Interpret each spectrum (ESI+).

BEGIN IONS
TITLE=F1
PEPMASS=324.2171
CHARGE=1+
88.0758 461
109.1014 66 C8H13+
114.0553 59
149.1325 67 C11H17+ loss of C7H13NO4
195.1380 140 C12H19O2+ loss of C6H11NO2
219.0665 69
243.1746 70 C17H23O+ loss of CH7NO3
250.1441 115 C14H20NO3+ loss of C4H10O
261.1500 55
261.1837 62
271.1691 76 C18H23O2+ loss of 2 H2O + NH3
278.2112 131 C17H28NO2+ loss of CH2O2
289.1434 72
289.1789 212
306.2073 172 C18H28NO3+ loss of H2O
307.1540 150
307.1904 199 C18H27O4+ loss of NH3
324.2171 999 C18H30NO4+ precursor
END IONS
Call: The ion is C18H30NO4+. (p = 1.00). tR 501 s.

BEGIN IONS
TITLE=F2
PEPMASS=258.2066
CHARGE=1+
81.0701 70 C6H9+ loss of C8H19NO3
83.0857 44 C6H11+ loss of C8H17NO3
95.0856 128 C7H11+ loss of C7H17NO3
97.1012 55 C7H13+ loss of C7H15NO3
107.0855 45 C8H11+ loss of C6H17NO3
109.1013 43 C8H13+ loss of C6H15NO3
121.1012 91 C9H13+ loss of C5H15NO3
124.1122 36
135.1169 49 C10H15+ loss of C4H13NO3
138.1278 54 C9H16N+ loss of C5H12O3
177.1639 114 C13H21+ loss of CH7NO3
187.1481 33
194.1904 299 C13H24N+ loss of CH2O2 + H2O
195.1744 47 C13H23O+ loss of CH5NO2
204.1748 33
212.2010 45 C13H26NO+ loss of CH2O2
222.1854 145 C14H24NO+ loss of 2 H2O
240.1960 999 C14H26NO2+ loss of H2O
END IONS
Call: C14H28NO3+; most likely C14H27NO3 as [M+H]+. No structure assigned. Likely class: Fatty Acyls. (p = 1.00). tR 474 s.
Structure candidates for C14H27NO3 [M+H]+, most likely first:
12% 14-amino-14-oxotetradecanoic acid, NC(=O)CCCCCCCCCCCCC(=O)O (in silico)
6% 14-amino-7-oxotetradecanoic acid, NCCCCCCCC(=O)CCCCCC(=O)O
82% none of these

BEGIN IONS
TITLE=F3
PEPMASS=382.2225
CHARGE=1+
81.0700 40 C6H9+
83.0494 73 C5H7O+
89.0598 62 C4H9O2+
107.0856 482 C8H11+
123.0805 44 C8H11O+
125.0962 999 C8H13O+
137.0597 41 C8H9O2+
163.0755 38
178.0991 63
195.1222 45 C8H19O5+ loss of C12H13NO
201.1274 42 C14H17O+ loss of C6H15NO5
202.0991 64
220.1096 44
329.0580 39
347.0678 201
347.1854 67 C20H27O5+ loss of H2O + NH3
365.0250 333
365.1964 46 C20H29O6+ loss of NH3
END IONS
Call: C20H32NO6+; most likely C20H28O6 as [M+NH4]+. No structure assigned. (p = 0.96). tR 497 s.

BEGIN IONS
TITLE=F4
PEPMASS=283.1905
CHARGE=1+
83.0857 116 C6H11+
85.0649 187 C5H9O+ loss of C11H18O3
105.0699 126 C8H9+ loss of C8H18O4
107.0855 109 C8H11+ loss of C8H16O4
109.1012 77 C8H13+ loss of C8H14O4
119.0854 102 C9H11+ loss of C7H16O4
121.1012 662 C9H13+ loss of C7H14O4
123.0804 101 C8H11O+ loss of C8H16O3
135.1167 106 C10H15+ loss of C6H12O4
145.1012 247 C11H13+ loss of C5H14O4
147.1168 999 C11H15+ loss of C5H12O4
167.1068 119 C10H15O2+ loss of C6H12O2
181.1223 137 C11H17O2+ loss of C5H10O2
187.1482 165 C14H19+ loss of C2H8O4
205.1588 457 C14H21O+ loss of C2H6O3
219.1014 251
223.1693 741 C14H23O2+ loss of C2H4O2
283.1930 133 C16H27O4+ precursor
END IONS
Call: C16H27O4+; most likely C16H26O4 as [M+H]+. No structure assigned. (p = 0.90). tR 493 s.

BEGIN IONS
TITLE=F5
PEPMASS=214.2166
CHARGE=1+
79.0544 7
81.0701 127 C6H9+ loss of C7H19NO
83.0857 65 C6H11+ loss of C7H17NO
85.0649 6
94.0652 6
95.0856 195 C7H11+ loss of C6H17NO
97.1012 58 C7H13+ loss of C6H15NO
98.0965 6
100.1122 17 C6H14N+ loss of C7H14O
109.1013 89 C8H13+ loss of C5H15NO
123.1169 28
137.1325 9 C10H17+ loss of C3H11NO
169.1702 6
179.1796 6
196.2061 41 C13H26N+ loss of H2O
197.1172 5
197.1904 7
214.2166 999 C13H28NO+ precursor
END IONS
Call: C13H28NO+; most likely C13H27NO as [M+H]+. No structure assigned. (p = 0.98). tR 492 s.
Structure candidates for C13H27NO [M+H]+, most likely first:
23% 2-aminotridec-4-en-1-ol, CCCCCCCCC=CCC(N)CO
13% 13-aminotridecan-2-one, CC(=O)CCCCCCCCCCCN
8% 11-(oxiran-2-yl)undecan-1-amine, NCCCCCCCCCCCC1CO1
56% none of these

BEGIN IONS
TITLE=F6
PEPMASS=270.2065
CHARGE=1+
81.0701 291 C6H9+ loss of C9H19NO3
83.0857 138 C6H11+ loss of C9H17NO3
93.0699 103 C7H9+ loss of C8H19NO3
95.0856 369 C7H11+ loss of C8H17NO3
97.1012 116 C7H13+ loss of C8H15NO3
107.0856 173 C8H11+ loss of C7H17NO3
109.1013 450 C8H13+ loss of C7H15NO3
119.0856 189 C9H11+ loss of C6H17NO3
121.1012 143 C9H13+ loss of C6H15NO3
123.1168 326 C9H15+ loss of C6H13NO3
133.1012 321 C10H13+ loss of C5H15NO3
147.1168 184 C11H15+ loss of C4H13NO3
165.1639 106 C12H21+ loss of C3H7NO3
189.1638 999 C14H21+ loss of CH7NO3
207.1745 604 C14H23O+ loss of CH5NO2
224.2011 896 C14H26NO+ loss of CH2O2
225.1487 128 C13H21O3+ loss of C2H7N
252.1959 920 C15H26NO2+ loss of H2O
END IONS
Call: The ion is C15H28NO3+. (p = 1.00). tR 502 s.

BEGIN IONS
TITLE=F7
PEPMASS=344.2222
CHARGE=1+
83.0857 116 C6H11+
95.0855 132 C7H11+
98.0601 163 C5H8NO+
98.9843 340
107.0858 122 C8H11+
143.0106 279
157.1013 120 C12H13+ loss of C9H17NO3
165.0912 512 C10H13O2+ loss of C11H17NO
185.0963 751 C13H13O+ loss of C8H17NO2
186.9391 191
202.1223 129 C13H16NO+ loss of C8H14O2
207.1015 477 C12H15O3+ loss of C9H15N
214.9699 142
225.1117 199
243.0995 167
244.1030 218
309.0487 440
344.2230 999 C21H30NO3+ precursor
END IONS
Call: The ion is C21H30NO3+. (p = 0.97). tR 484 s.

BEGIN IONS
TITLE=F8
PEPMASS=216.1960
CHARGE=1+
81.0701 302 C6H9+ loss of C6H17NO2
83.0856 79 C6H11+ loss of C6H15NO2
85.1012 257 C6H13+ loss of C6H13NO2
93.0696 57 C7H9+ loss of C5H17NO2
95.0855 375 C7H11+ loss of C5H15NO2
97.1014 34
107.0853 39
121.1010 71 C9H13+ loss of C3H13NO2
137.1324 65 C10H17+ loss of C2H9NO2
155.1433 173 C10H19O+ loss of C2H7NO
163.1481 150 C12H19+ loss of 2 H2O + NH3
173.1317 34
181.1222 57
181.1592 44 C12H21O+ loss of H2O + NH3
198.1491 53
198.1855 293 C12H24NO+ loss of H2O
199.1692 999 C12H23O2+ loss of NH3
216.1959 584 C12H26NO2+ precursor
END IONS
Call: C12H26NO2+; most likely C12H25NO2 as [M+H]+. No structure assigned. Likely class: Organonitrogen compounds. (p = 0.76). tR 499 s.
Structure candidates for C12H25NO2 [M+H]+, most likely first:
39% NAE 10:0, CCCCCCCCCC(=O)NCCO
7% 2-aminoethyl decanoate, CCCCCCCCCC(=O)OCCN
54% none of these

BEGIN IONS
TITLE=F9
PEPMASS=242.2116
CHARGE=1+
81.0700 519 C6H9+ loss of C8H19NO2
83.0857 533 C6H11+ loss of C8H17NO2
93.0699 93 C7H9+ loss of C7H19NO2
95.0855 999 C7H11+ loss of C7H17NO2
97.1012 449 C7H13+ loss of C7H15NO2
107.0855 167 C8H11+ loss of C6H17NO2
109.1012 779 C8H13+ loss of C6H15NO2
111.0804 100 C7H11O+ loss of C7H17NO
123.1168 412 C9H15+ loss of C5H13NO2
133.1012 144 C10H13+ loss of C4H15NO2
147.1168 116 C11H15+ loss of C3H13NO2
149.1325 96 C11H17+ loss of C3H11NO2
179.1795 290 C13H23+ loss of CH5NO2
189.1638 446 C14H21+ loss of 2 H2O + NH3
197.1899 107 C13H25O+ loss of CH3NO
207.1743 148 C14H23O+ loss of H2O + NH3
225.1849 263 C14H25O2+ loss of NH3
242.2115 333 C14H28NO2+ precursor
END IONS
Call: The ion is C14H28NO2+. (p = 1.00). tR 497 s.

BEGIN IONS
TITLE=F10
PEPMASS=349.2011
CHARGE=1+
95.0857 155 C7H11+
99.0442 135 C5H7O2+
109.0650 145 C7H9O+
119.0856 160 C9H11+
121.1014 137 C9H13+
133.1012 140 C10H13+
135.0809 135 C9H11O+
151.0755 315 C9H11O2+ loss of C11H18O3
159.1170 132 C12H15+ loss of C8H14O5
161.0967 160 C11H13O+ loss of C9H16O4
183.1017 139 C10H15O3+ loss of C10H14O2
229.1231 136 C15H17O2+ loss of C5H12O3
271.1692 137 C18H23O2+ loss of C2H6O3
285.1853 224 C19H25O2+ loss of CH2O2 + H2O
293.1381 178 C16H21O5+ loss of C4H8
313.1800 268 C20H25O3+ loss of 2 H2O
331.1908 446 C20H27O4+ loss of H2O
349.2014 999 C20H29O5+ precursor
END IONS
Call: The ion is C20H29O5+. (p = 1.00). tR 482 s.

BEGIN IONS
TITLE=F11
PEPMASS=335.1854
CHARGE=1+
107.0853 64 C8H11+
135.0804 59 C9H11O+
149.0964 61 C10H13O+ loss of C9H14O4
151.0753 74 C9H11O2+ loss of C10H16O3
157.1012 82 C12H13+ loss of C7H14O5
161.0960 71 C11H13O+ loss of C8H14O4
177.0913 74 C11H13O2+ loss of C8H14O3
207.1380 64 C13H19O2+ loss of C6H8O3
215.1437 79 C15H19O+ loss of C4H8O4
219.1017 79 C13H15O3+ loss of C6H12O2
247.0965 157 C14H15O4+ loss of C5H12O
257.1535 59 C17H21O2+ loss of C2H6O3
275.0584 107
285.1488 77 C18H21O3+ loss of CH6O2
303.1593 999 C18H23O4+ loss of CH4O
317.1745 101 C19H25O4+ loss of H2O
317.2119 73
335.1852 614 C19H27O5+ precursor
END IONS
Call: The ion is C19H27O5+. (p = 1.00). tR 491 s.

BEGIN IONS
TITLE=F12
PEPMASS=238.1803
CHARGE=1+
81.0701 198 C6H9+ loss of C8H15NO2
95.0857 100 C7H11+ loss of C7H13NO2
105.0701 79 C8H9+ loss of C6H15NO2
107.0858 80 C8H11+ loss of C6H13NO2
111.0805 551 C7H11O+ loss of C7H13NO
119.0856 239 C9H11+ loss of C5H13NO2
135.1169 93 C10H15+ loss of C4H9NO2
147.1167 74 C11H15+ loss of C3H9NO2
161.0964 82 C11H13O+ loss of C3H11NO
161.1327 330 C12H17+ loss of C2H7NO2
163.1119 164 C11H15O+ loss of C3H9NO
164.1073 119 C10H14NO+ loss of C4H10O
177.1275 75 C12H17O+ loss of C2H7NO
189.1275 170 C13H17O+ loss of CH7NO
203.1432 384 C14H19O+ loss of H2O + NH3
206.1541 302 C13H20NO+ loss of CH4O
221.1539 615 C14H21O2+ loss of NH3
238.1803 999 C14H24NO2+ precursor
END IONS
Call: The ion is C14H24NO2+. (p = 0.98). tR 502 s.

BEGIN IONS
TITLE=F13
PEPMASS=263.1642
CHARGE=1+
107.0855 46 C8H11+ loss of C8H12O3
119.0856 85 C9H11+ loss of C7H12O3
121.1015 47 C9H13+ loss of C7H10O3
133.1015 60 C10H13+ loss of C6H10O3
135.0804 45 C9H11O+ loss of C7H12O2
143.0856 50 C11H11+ loss of C5H12O3
147.0806 115 C10H11O+ loss of C6H12O2
157.1012 58 C12H13+ loss of C4H10O3
159.1171 67 C12H15+ loss of C4H8O3
161.0962 113 C11H13O+ loss of C5H10O2
189.0913 115 C12H13O2+ loss of C4H10O
203.1062 68 C13H15O2+ loss of C3H8O
203.1432 106 C14H19O+ loss of C2H4O2
207.1018 87 C12H15O3+ loss of C4H8
217.1225 52 C14H17O2+ loss of C2H6O
245.1171 56
245.1538 129 C16H21O2+ loss of H2O
263.1643 999 C16H23O3+ precursor
END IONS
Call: The ion is C16H23O3+. (p = 1.00). tR 487 s.

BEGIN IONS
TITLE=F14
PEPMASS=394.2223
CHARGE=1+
95.0855 255 C7H11+
109.0650 228 C7H9O+
119.0857 280 C9H11+
133.1011 287 C10H13+
271.1689 250 C18H23O2+ loss of C3H9NO4
285.1846 269 C19H25O2+ loss of C2H7NO4
299.1638 293 C19H23O3+ loss of C2H9NO3
313.1801 521 C20H25O3+ loss of CH7NO3
317.1741 281 C19H25O4+ loss of C2H7NO2
327.1597 233 C20H23O4+ loss of CH9NO2
331.1531 231
331.1907 672 C20H27O4+ loss of CH5NO2
341.1748 372 C21H25O4+ loss of 2 H2O + NH3
345.1704 362 C20H25O5+ loss of CH7NO
359.1480 295
359.1853 999 C21H27O5+ loss of H2O + NH3
377.1576 292
377.1966 922 C21H29O6+ loss of NH3
END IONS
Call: C21H32NO6+; most likely C21H28O6 as [M+NH4]+. No structure assigned. (p = 0.95). tR 494 s.

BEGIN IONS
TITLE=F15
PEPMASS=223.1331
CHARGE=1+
81.0701 52 C6H9+ loss of C7H10O3
83.0493 89 C5H7O+ loss of C8H12O2
83.0857 297 C6H11+ loss of C7H8O3
85.0286 61 C4H5O2+ loss of C9H14O
97.0285 62 C5H5O2+ loss of C8H14O
107.0856 826 C8H11+ loss of C5H8O3
121.1012 73 C9H13+ loss of C4H6O3
125.0962 999 C8H13O+ loss of C5H6O2
139.0755 94 C8H11O2+ loss of C5H8O
139.1118 56 C9H15O+ loss of C4H4O2
141.0548 54 C7H9O3+ loss of C6H10
149.0235 172
163.1119 83 C11H15O+ loss of C2H4O2
165.0910 96 C10H13O2+ loss of C3H6O
181.1225 599 C11H17O2+ loss of C2H2O
191.1069 58 C12H15O2+ loss of CH4O
205.1225 86 C13H17O2+ loss of H2O
223.1331 583 C13H19O3+ precursor
END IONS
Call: The ion is C13H19O3+. (p = 1.00). tR 472 s.

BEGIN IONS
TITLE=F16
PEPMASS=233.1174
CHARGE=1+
95.0492 48 C6H7O+ loss of C8H10O2
119.0857 22
121.0284 178 C7H5O2+ loss of C7H12O
131.0857 21
145.1012 51 C11H13+ loss of C3H4O3
149.0599 999 C9H9O2+ loss of C5H8O
159.0806 41 C11H11O+ loss of C3H6O2
159.1171 28
173.0964 65 C12H13O+ loss of C2H4O2
173.1327 24
177.0911 32
187.1122 34
187.1483 22
191.1066 26
205.1225 608 C13H17O2+ loss of CO
215.1069 52 C14H15O2+ loss of H2O
215.1424 36
233.1170 233 C14H17O3+ precursor
END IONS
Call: The ion is C14H17O3+. Likely class: Organooxygen compounds. (p = 1.00). tR 475 s.

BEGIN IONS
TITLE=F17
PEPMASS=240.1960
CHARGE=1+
81.0701 209 C6H9+ loss of C8H17NO2
83.0857 135 C6H11+ loss of C8H15NO2
93.0700 115 C7H9+ loss of C7H17NO2
95.0856 414 C7H11+ loss of C7H15NO2
97.1013 169 C7H13+ loss of C7H13NO2
107.0856 132 C8H11+ loss of C6H15NO2
109.1013 123 C8H13+ loss of C6H13NO2
121.1013 265 C9H13+ loss of C5H13NO2
124.1123 111 C8H14N+ loss of C6H12O2
135.1170 139 C10H15+ loss of C4H11NO2
138.1279 148 C9H16N+ loss of C5H10O2
152.1437 88 C10H18N+ loss of C4H8O2
177.1639 232 C13H21+ loss of CH5NO2
194.1905 689 C13H24N+ loss of CH2O2
195.1745 85 C13H23O+ loss of CH3NO
212.2010 85 C13H26NO+ loss of CO
222.1855 210 C14H24NO+ loss of H2O
240.1961 999 C14H26NO2+ precursor
END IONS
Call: The ion is C14H26NO2+. (p = 1.00). tR 474 s.

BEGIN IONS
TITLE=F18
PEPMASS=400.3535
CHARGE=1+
81.0701 29
95.0857 39
99.0441 33
107.0857 37
109.0650 51 C7H9O+
109.1012 31
111.0440 34
125.0960 29
159.1166 30
170.1541 559 C10H20NO+
198.9755 35
214.1803 999 C12H24NO2+ loss of C10H22N2O
237.0702 49
339.3008 222 C20H39N2O2+ loss of C2H7NO
347.1861 37
365.1953 41
382.3434 39
400.3543 204 C22H46N3O3+ precursor
END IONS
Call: C22H46N3O3+; most likely C22H45N3O3 as [M+H]+. No structure assigned. Likely class: Fatty Acyls. (p = 0.91). tR 487 s.
Structure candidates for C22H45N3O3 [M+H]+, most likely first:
21% CCCCCCCC(=O)NCCN(CCO)CCNC(=O)CCCCCCC
3% CCCCCCCC(=O)NCCNCCN(CCO)C(=O)CCCCCCC (in silico)
76% none of these

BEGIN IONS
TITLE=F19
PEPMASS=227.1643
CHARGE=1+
81.0701 296 C6H9+ loss of C7H14O3
91.0543 214 C7H7+ loss of C6H16O3
93.0700 213 C7H9+ loss of C6H14O3
95.0856 200 C7H11+ loss of C6H12O3
97.0649 200 C6H9O+ loss of C7H14O2
107.0856 383 C8H11+ loss of C5H12O3
111.0805 200 C7H11O+ loss of C6H12O2
121.1011 212 C9H13+ loss of C4H10O3
125.0962 285 C8H13O+ loss of C5H10O2
131.0857 252 C10H11+ loss of C3H12O3
133.1013 988 C10H13+ loss of C3H10O3
145.1010 138 C11H13+ loss of C2H10O3
149.1327 249 C11H17+ loss of C2H6O3
163.1483 223 C12H19+ loss of CH2O2 + H2O
173.1326 976 C13H17+ loss of 3 H2O
191.1431 473 C13H19O+ loss of 2 H2O
209.1537 999 C13H21O2+ loss of H2O
210.1858 163
END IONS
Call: The ion is C13H23O3+. (p = 1.00). tR 485 s.

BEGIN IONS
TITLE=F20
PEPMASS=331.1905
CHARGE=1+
81.0702 140 C6H9+
105.0698 138 C8H9+
107.0855 223 C8H11+
119.0854 158 C9H11+
123.0438 146 C7H7O2+
131.0857 140 C10H11+
133.1013 165 C10H13+ loss of C10H14O4
135.0805 275 C9H11O+ loss of C11H16O3
149.0961 161 C10H13O+ loss of C10H14O3
153.0913 212 C9H13O2+ loss of C11H14O2
163.0758 215 C10H11O2+ loss of C10H16O2
195.1013 144 C11H15O3+ loss of C9H12O
268.2275 143
285.1849 166 C19H25O2+ loss of CH2O2
286.2379 249
313.1434 160
313.1802 325 C20H25O3+ loss of H2O
331.1902 999 C20H27O4+ precursor
END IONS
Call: The ion is C20H27O4+. (p = 0.99). tR 496 s.

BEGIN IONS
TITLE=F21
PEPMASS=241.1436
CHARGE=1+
85.0286 108 C4H5O2+ loss of C9H16O2
93.0700 121 C7H9+ loss of C6H12O4
95.0856 136 C7H11+ loss of C6H10O4
107.0856 313 C8H11+ loss of C5H10O4
119.0858 142 C9H11+ loss of C4H10O4
121.1013 999 C9H13+ loss of C4H8O4
123.0805 127 C8H11O+ loss of C5H10O3
125.0963 371 C8H13O+ loss of C5H8O3
135.1169 936 C10H15+ loss of C3H6O4
145.1014 176 C11H13+ loss of C2H8O4
159.1168 128 C12H15+ loss of CH6O4
163.1119 474 C11H15O+ loss of C2H6O3
165.0913 126 C10H13O2+ loss of C3H8O2
177.1277 234 C12H17O+ loss of CH2O2 + H2O
181.1224 310 C11H17O2+ loss of C2H4O2
205.1225 463 C13H17O2+ loss of 2 H2O
223.1330 348 C13H19O3+ loss of H2O
241.1433 593 C13H21O4+ precursor
END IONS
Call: C13H21O4+; most likely C13H20O4 as [M+H]+. No structure assigned. (p = 0.96). tR 480 s.

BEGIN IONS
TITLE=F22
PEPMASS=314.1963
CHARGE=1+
109.1012 117 C8H13+
121.1012 125 C9H13+ loss of C7H15NO5
126.0914 106
133.1012 102 C10H13+ loss of C6H15NO5
135.1171 85 C10H15+ loss of C6H13NO5
144.1021 288
145.1012 186 C11H13+ loss of C5H15NO5
162.1126 160 C7H16NO3+ loss of C9H12O2
163.1119 248 C11H15O+ loss of C5H13NO4
173.1326 482 C13H17+ loss of C3H11NO5
191.1431 74 C13H19O+ loss of C3H9NO4
201.1275 74 C14H17O+ loss of C2H11NO4
219.1383 249 C14H19O2+ loss of C2H9NO3
223.1324 75 C13H19O3+ loss of C3H9NO2
224.2009 150 C14H26NO+ loss of C2H2O4
237.1487 999 C14H21O3+ loss of C2H7NO2
279.1597 72 C16H23O4+ loss of H2O + NH3
297.1691 84 C16H25O5+ loss of NH3
END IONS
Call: The ion is C16H28NO5+. (p = 1.00). tR 495 s.

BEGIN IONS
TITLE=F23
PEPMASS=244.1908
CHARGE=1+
81.0700 72 C6H9+ loss of C7H17NO3
83.0856 76 C6H11+ loss of C7H15NO3
93.0699 74 C7H9+ loss of C6H17NO3
95.0855 38
97.0648 38
107.0855 61 C8H11+ loss of C5H15NO3
109.1011 26
111.0803 37
121.1011 50 C9H13+ loss of C4H13NO3
135.1167 29
149.1324 309 C11H17+ loss of C2H9NO3
159.1168 63 C12H15+ loss of CH11NO3
166.1590 241 C11H20N+ loss of C2H6O3
167.1430 146 C11H19O+ loss of C2H7NO2
177.1273 44 C12H17O+ loss of CH9NO2
184.1695 52 C11H22NO+ loss of C2H4O2
194.1538 173 C12H20NO+ loss of CH6O2
212.1643 999 C12H22NO2+ loss of CH4O
END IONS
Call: The ion is C13H26NO3+. Likely class: Fatty Acyls. (p = 1.00). tR 487 s.

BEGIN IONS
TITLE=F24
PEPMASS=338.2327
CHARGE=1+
86.0966 999 C5H12N+
89.0598 35
123.0441 63 C7H7O2+
133.0860 77
161.1327 35
171.1168 22
173.1327 22
189.1275 39
235.1331 44 C14H19O3+ loss of C5H13NO
253.1437 56 C14H21O4+ loss of C5H11N
275.1650 26
285.1850 36
303.1592 31
303.1957 38
320.2224 743 C19H30NO3+ loss of H2O
321.1699 53
321.2057 20
338.2332 119 C19H32NO4+ precursor
END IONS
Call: C19H32NO4+; most likely C19H31NO4 as [M+H]+. No structure assigned. (p = 0.83). tR 500 s.

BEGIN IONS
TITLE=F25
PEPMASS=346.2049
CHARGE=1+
82.0654 27
107.0855 30
110.0601 330 C6H8NO+
111.0441 35
117.0369 33
128.0707 205 C6H10NO2+
129.0546 35
135.1169 49 C10H15+
137.0599 28
158.0636 325 C7H12NOS+ loss of C10H20O3
159.0476 66 C7H11O2S+ loss of C10H21NO2
176.0741 999 C7H14NO2S+ loss of C10H18O2
194.0847 629 C7H16NO3S+ loss of C10H16O
280.1913 36
298.2015 390 C16H28NO4+ loss of CH4S
328.1943 210 C17H30NO3S+ loss of H2O
329.1771 26
346.2050 498 C17H32NO4S+ precursor
END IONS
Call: Best ion formula, uncertain: C17H32NO4S+. (p = 0.87). tR 479 s.

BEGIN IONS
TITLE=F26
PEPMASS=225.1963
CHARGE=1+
79.0545 30
81.0701 63 C6H9+ loss of C7H16N2O
84.0810 23
93.0700 53 C7H9+ loss of C6H16N2O
95.0856 61 C7H11+ loss of C6H14N2O
96.0808 46 C6H10N+ loss of C7H15NO
107.0856 70 C8H11+ loss of C5H14N2O
110.0965 71 C7H12N+ loss of C6H13NO
121.1012 61 C9H13+ loss of C4H12N2O
124.1122 118 C8H14N+ loss of C5H11NO
138.1278 90 C9H16N+ loss of C4H9NO
163.1483 93 C12H19+ loss of CH6N2O
165.1104 24
180.1748 999 C12H22N+ loss of CH3NO
190.1591 52 C13H20N+ loss of H2O + NH3
207.1573 106
208.1697 252 C13H22NO+ loss of NH3
225.1959 77 C13H25N2O+ precursor
END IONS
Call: The ion is C13H25N2O+. (p = 0.98). tR 484 s.

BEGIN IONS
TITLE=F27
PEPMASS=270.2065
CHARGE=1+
81.0702 410 C6H9+ loss of C9H19NO3
93.0701 393 C7H9+ loss of C8H19NO3
95.0858 403 C7H11+ loss of C8H17NO3
107.0857 286 C8H11+ loss of C7H17NO3
109.1014 483 C8H13+ loss of C7H15NO3
119.0856 339 C9H11+ loss of C6H17NO3
121.1013 338 C9H13+ loss of C6H15NO3
123.1169 343 C9H15+ loss of C6H13NO3
133.1012 712 C10H13+ loss of C5H15NO3
189.1641 775 C14H21+ loss of CH7NO3
207.1745 661 C14H23O+ loss of CH5NO2
217.1589 283 C15H21O+ loss of 2 H2O + NH3
221.1179 283
225.1850 428 C14H25O2+ loss of CH3NO
235.1336 263
235.1696 999 C15H23O2+ loss of H2O + NH3
253.1805 658 C15H25O3+ loss of NH3
270.2034 480 C15H28NO3+ precursor
END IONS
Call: The ion is C15H28NO3+. (p = 1.00). tR 473 s.

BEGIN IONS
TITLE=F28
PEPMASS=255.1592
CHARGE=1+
95.0856 55 C7H11+ loss of C7H12O4
107.0856 32
109.1013 186 C8H13+ loss of C6H10O4
111.0805 40 C7H11O+ loss of C7H12O3
123.1166 24
125.0963 51 C8H13O+ loss of C6H10O3
135.0805 38
137.0962 69 C9H13O+ loss of C5H10O3
139.0755 142 C8H11O2+ loss of C6H12O2
149.1327 136 C11H17+ loss of C3H6O4
151.1121 24
151.1482 103 C11H19+ loss of C3H4O4
153.0912 29
167.1432 94 C11H19O+ loss of C3H4O3
191.1431 40 C13H19O+ loss of CH2O2 + H2O
193.1586 41 C13H21O+ loss of CH2O3
195.1381 999 C12H19O2+ loss of C2H4O2
255.1599 92 C14H23O4+ precursor
END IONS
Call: The ion is C14H23O4+. (p = 0.99). tR 501 s.

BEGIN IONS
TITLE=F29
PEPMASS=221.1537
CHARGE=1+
81.0700 58 C6H9+ loss of C8H12O2
105.0700 93 C8H9+ loss of C6H12O2
119.0856 117 C9H11+ loss of C5H10O2
133.1011 111 C10H13+ loss of C4H8O2
137.0598 152 C8H9O2+ loss of C6H12
147.0806 71 C10H11O+ loss of C4H10O
159.1174 98 C12H15+ loss of C2H6O2
161.0963 208 C11H13O+ loss of C3H8O
161.1324 214 C12H17+ loss of C2H4O2
163.1121 54 C11H15O+ loss of C3H6O
165.0547 62
175.1119 64 C12H15O+ loss of C2H6O
175.1481 57 C13H19+ loss of CH2O2
179.1435 142 C12H19O+ loss of C2H2O
189.0912 94
203.1059 110
203.1432 318 C14H19O+ loss of H2O
221.1537 999 C14H21O2+ precursor
END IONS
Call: The ion is C14H21O2+. (p = 0.99). tR 496 s.

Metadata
Source given for the study: Ocean Environmental Samples
Mass spectrometer: Q Exactive
Method: Q Exactive LC-MS
Project: 220420 PlumesBlooms EnvMetabOrbi
Keywords: Ocean
